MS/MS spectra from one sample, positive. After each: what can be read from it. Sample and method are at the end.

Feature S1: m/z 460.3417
74.102 4
109.100 4
139.074 5
149.131 6
151.145 10
195.138 63 C12H19O2+
331.181 12
387.253 100 C24H35O4+ (C4H11N lost)
443.317 30 C28H43O4+ (NH3 lost)
460.343 49 C28H46NO4+ precursor
ID: The ion is C28H46NO4+. (p = 0.99). Retention time: 3.0 min.

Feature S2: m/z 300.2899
57.072 8
121.101 6 C9H13+
135.118 7 C10H15+
227.202 6 C14H27O2+ (C4H11N lost)
247.235 6
247.244 16 C18H31+ (2 H2O + NH3 lost)
265.253 42 C18H33O+ (H2O + NH3 lost)
283.179 15
283.263 100 C18H35O2+ (NH3 lost)
300.290 9 C18H38NO2+ precursor
ID: The ion is C18H38NO2+. (p = 1.00). Retention time: 3.1 min.

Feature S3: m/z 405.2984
57.074 11
71.086 12 C5H11+
84.084 8
149.024 90 C8H5O3+
241.018 9
275.164 17 C17H23O3+
293.178 10
304.183 10
345.345 9
405.302 100 C25H41O4+ precursor
ID: Likely formula C25H40O4 ([M+H]+, ion C25H41O4+). Likely class: Benzene and substituted derivatives. (p = 0.93). Retention time: 4.4 min.
Structure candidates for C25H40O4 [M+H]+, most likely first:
CC(C)CCCCCCOC(=O)c1ccccc1C(=O)OCCCCCC(C)C: 0.08
CCCCCCCCCOC(=O)c1ccccc1C(=O)OC(C)CCCC(C)C: 0.07
1-O-nonyl 2-O-octan-4-yl benzene-1,2-dicarboxylate, CCCCCCCCCOC(=O)c1ccccc1C(=O)OC(CCC)CCCC: 0.04
2-O-nonyl 1-O-octyl benzene-1,2-dicarboxylate, CCCCCCCCCOC(=O)c1ccccc1C(=O)OCCCCCCCC: 0.03
CCCCCCCCCOC(=O)c1ccccc1C(=O)OC(CC)C(C)CCC: 0.03
other: 0.75

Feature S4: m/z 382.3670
88.114 3
113.061 4
137.131 3
169.121 3
211.169 3
319.340 3
329.319 3
347.334 6 C24H43O+ (H2O + NH3 lost)
365.342 100 C24H45O2+ (NH3 lost)
382.369 21 C24H48NO2+ precursor
ID: Likely formula C24H44O2 ([M+NH4]+, ion C24H48NO2+). (p = 0.80). Retention time: 4.6 min.

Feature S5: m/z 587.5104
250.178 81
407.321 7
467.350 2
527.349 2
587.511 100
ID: No confident match or formula. Retention time: 4.9 min.

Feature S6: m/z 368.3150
88.116 6
102.128 100 C6H16N+
119.084 8
193.065 9
277.086 13
333.278 16 C22H37O2+ (H2O + NH3 lost)
350.304 16
351.162 7
351.196 11
351.292 13 C22H39O3+ (NH3 lost)
ID: The ion is C22H42NO3+. (p = 0.96). Retention time: 1.0 min.

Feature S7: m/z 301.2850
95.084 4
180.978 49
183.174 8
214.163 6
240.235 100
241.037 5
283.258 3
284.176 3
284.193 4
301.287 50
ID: No annotation. Retention time: 0.9 min.

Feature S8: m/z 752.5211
146.982 1 C2H5NaO4P+
184.074 1
547.466 3
555.515 1
569.454 10
579.536 2
611.507 1
693.446 13 C37H67NaO8P+ (C3H9N lost)
735.586 1
752.519 100 C40H76NNaO8P+ precursor
ID: The ion is C40H76NNaO8P+. Likely class: Glycerophospholipids. (p = 0.98). Retention time: 5.6 min.

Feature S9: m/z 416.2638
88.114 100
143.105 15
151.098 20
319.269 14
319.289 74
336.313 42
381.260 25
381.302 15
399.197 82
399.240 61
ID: Unknown. Retention time: 0.8 min.

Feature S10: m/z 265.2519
69.073 5
81.071 5 C6H9+
83.085 3 C6H11+
109.105 5
121.102 12 C9H13+
123.115 5
135.118 5 C10H15+
145.055 7
247.242 24 C18H31+ (H2O lost)
265.253 100 C18H33O+ precursor
ID: The ion is C18H33O+. May be an in-source fragment. (p = 1.00). Retention time: 2.8 min.

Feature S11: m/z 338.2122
91.054 5 C7H7+
105.071 10 C8H9+
119.086 26 C9H11+
197.134 3
203.109 6
233.129 3
243.139 2
303.172 6
321.187 100 C22H25O2+ (NH3 lost)
338.213 22 C22H28NO2+ precursor
ID: The ion is C22H28NO2+. (p = 1.00). Retention time: 1.1 min.

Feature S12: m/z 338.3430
55.057 4
69.072 6
83.087 6 C6H11+
97.102 6 C7H13+
121.101 5 C9H13+
135.117 6 C10H15+
149.133 5 C11H17+
303.305 23 C22H39+ (H2O + NH3 lost)
321.315 37 C22H41O+ (NH3 lost)
338.342 100 C22H44NO+ precursor
ID: [M+H]+ of FA 22:1 amide, C22H43NO; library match, given at the level the spectrum supports. Belongs to fatty acid amide. Retention time: 4.4 min.

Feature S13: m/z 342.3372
88.113 17 C5H14N+
123.122 12
171.135 13
180.977 15
185.152 13
227.205 17
240.988 30
269.256 12
325.311 100 C21H41O2+ (NH3 lost)
342.340 37 C21H44NO2+ precursor
ID: The ion is C21H44NO2+. (p = 0.92). Retention time: 3.6 min.

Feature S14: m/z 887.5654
287.236 3
341.305 15 C21H41O3+
565.324 3
619.468 11 C34H68O7P+
627.533 100
743.451 9 C39H68O11P+
756.553 9
802.535 38 C43H79O11P+•
805.577 5
870.371 6
ID: Likely formula C47H83O13P ([M+H]+, ion C47H84O13P+). (p = 0.94). Retention time: 5.8 min.

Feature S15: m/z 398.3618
88.114 9
100.114 8
151.146 11
336.302 8
345.313 12
353.326 28
363.289 7
363.328 58 C24H43O2+ (H2O + NH3 lost)
381.279 10
381.337 100 C24H45O3+ (NH3 lost)
ID: Likely formula C24H44O3 ([M+NH4]+, ion C24H48NO3+). (p = 0.93). Retention time: 2.0 min.
Structure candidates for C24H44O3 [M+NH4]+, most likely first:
O=C1CCCCCCCCCCCCCCCCCCC(=O)OCCCC1 (in silico): 0.07
other: 0.93

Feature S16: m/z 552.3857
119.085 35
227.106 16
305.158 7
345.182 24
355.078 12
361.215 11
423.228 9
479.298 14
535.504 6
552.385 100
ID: Not annotated. Retention time: 5.6 min.

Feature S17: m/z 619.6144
88.111 6 C5H14N+
100.111 6 C6H14N+
184.071 17
226.223 6
293.285 14 C20H37O+
310.313 100 C20H40NO+
310.340 7
499.321 9
559.330 13
619.620 21 C40H79N2O2+ precursor
ID: The ion is C40H79N2O2+. (p = 0.95). Retention time: 3.6 min.

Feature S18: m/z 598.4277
405.374 100 C27H49O2+
429.371 7 C29H49O2+
447.379 3
471.390 3
501.389 4
527.381 2
545.387 13 C33H53O6+ (2 H2O + NH3 lost)
581.408 9 C33H57O8+ (NH3 lost)
581.440 3
598.427 34 C33H60NO8+ precursor
ID: Likely formula C33H56O8 ([M+NH4]+, ion C33H60NO8+). (p = 0.95). Retention time: 3.7 min.
Structure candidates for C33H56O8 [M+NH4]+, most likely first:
CCCCCCCCCCCCCCCCCCCCCc1cc(O)cc(OC2OC(C(=O)O)C(O)C(O)C2O)c1 (in silico): 0.21
other: 0.79

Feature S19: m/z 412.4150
88.113 25
100.113 8
109.103 4
111.120 3
123.121 3
137.133 3
151.150 4
356.229 5
395.389 100 C26H51O2+ (NH3 lost)
412.416 28 C26H54NO2+ precursor
ID: The ion is C26H54NO2+. Likely class: Fatty Acyls. (p = 1.00). Retention time: 3.8 min.

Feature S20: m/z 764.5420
184.076 2
337.274 3
413.266 4 C19H42O7P+
575.504 100 C37H67O4+
579.529 19
623.515 4
747.514 12
764.547 53 C40H79NO10P+ precursor
ID: Fragments are those of a phosphatidylglycerol (or its isomer BMP). Mass fits PG 34:2, C40H75O10P, as [M+NH4]+. Sum composition; the individual chains are not resolved. Retention time: 5.4 min.

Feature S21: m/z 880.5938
603.534 100 C39H71O4+
863.563 13 C45H84O13P+ (NH3 lost)
880.590 17 C45H87NO13P+ precursor
ID: Likely formula C45H83O13P ([M+NH4]+, ion C45H87NO13P+). Likely class: Glycerophospholipids. (p = 1.00). Retention time: 5.8 min.

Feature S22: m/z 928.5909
651.536 100
870.597 5
911.566 15 C49H84O13P+ (NH3 lost)
928.588 30 C49H87NO13P+ precursor
ID: [M+NH4]+ of PI 40:6, C49H83O13P (rule-based lipid annotation). Only the total of carbons and double bonds is known. Retention time: 5.7 min.

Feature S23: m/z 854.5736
184.074 10 C5H15NO4P+
391.285 1
577.521 42 C37H69O4+
837.537 3
837.578 2
854.566 100
ID: Level 4: C43H85NO13P+. Retention time: 5.6 min.

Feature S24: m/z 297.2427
116.054 8
121.102 9 C9H13+
173.138 9
183.135 12
196.147 9
238.148 9
255.124 15
261.226 13
279.234 89 C18H31O2+ (H2O lost)
297.245 100 C18H33O3+ precursor
ID: The ion is C18H33O3+. (p = 1.00). Retention time: 0.8 min.

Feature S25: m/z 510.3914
86.096 2 C5H12N+
88.115 3
104.108 11 C5H14NO+
184.074 11 C5H15NO4P+
326.970 1
386.970 9
433.055 1
492.344 2
493.420 5
510.392 100 C26H57NO6P+ precursor
ID: Likely formula C26H56NO6P ([M+H]+, ion C26H57NO6P+). (p = 0.92). Retention time: 2.9 min.

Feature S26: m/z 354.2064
91.056 13
105.035 8 C7H5O+
119.086 93 C9H11+
145.103 9 C11H13+
157.102 11 C12H13+
175.076 9 C11H11O2+
201.092 10 C13H13O2+
319.168 81 C22H23O2+ (H2O + NH3 lost)
337.181 100 C22H25O3+ (NH3 lost)
354.210 38 C22H28NO3+ precursor
ID: The ion is C22H28NO3+. (p = 0.99). Retention time: 0.8 min.

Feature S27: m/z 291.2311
109.102 6 C8H13+
119.086 9 C9H11+
147.117 37 C11H15+
159.118 6 C12H15+
167.143 14 C11H19O+
199.147 4
245.224 7
255.211 19 C19H27+ (2 H2O lost)
273.222 71 C19H29O+ (H2O lost)
291.233 100 C19H31O2+ precursor
ID: Likely formula C19H30O2 ([M+H]+, ion C19H31O2+). (p = 0.95). Retention time: 1.7 min.

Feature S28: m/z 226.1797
81.071 16
95.088 14
107.086 13 C8H11+
131.086 15 C10H11+ (C3H13NO2 lost)
143.156 20
173.134 39 C13H17+ (2 H2O + NH3 lost)
191.145 23
208.166 15
209.153 30 C13H21O2+ (NH3 lost)
226.180 100 C13H24NO2+ precursor
ID: The ion is C13H24NO2+. (p = 0.99). Retention time: 3.0 min.

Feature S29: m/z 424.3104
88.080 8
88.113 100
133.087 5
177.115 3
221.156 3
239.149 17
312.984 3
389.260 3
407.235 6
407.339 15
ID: Not annotated. Retention time: 0.8 min.

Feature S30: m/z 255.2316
55.059 26
83.088 31
121.101 22 C9H13+
135.118 27 C10H15+
149.133 29
163.150 22
219.210 79 C16H27+ (2 H2O lost)
237.223 98 C16H29O+ (H2O lost)
252.981 25
255.234 100 C16H31O2+ precursor
ID: The ion is C16H31O2+. (p = 1.00). Retention time: 2.1 min.

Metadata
Sample origin: Mus musculus
This injection: health: control; genotype: db/m; enos background: +/+; material: plasma
Data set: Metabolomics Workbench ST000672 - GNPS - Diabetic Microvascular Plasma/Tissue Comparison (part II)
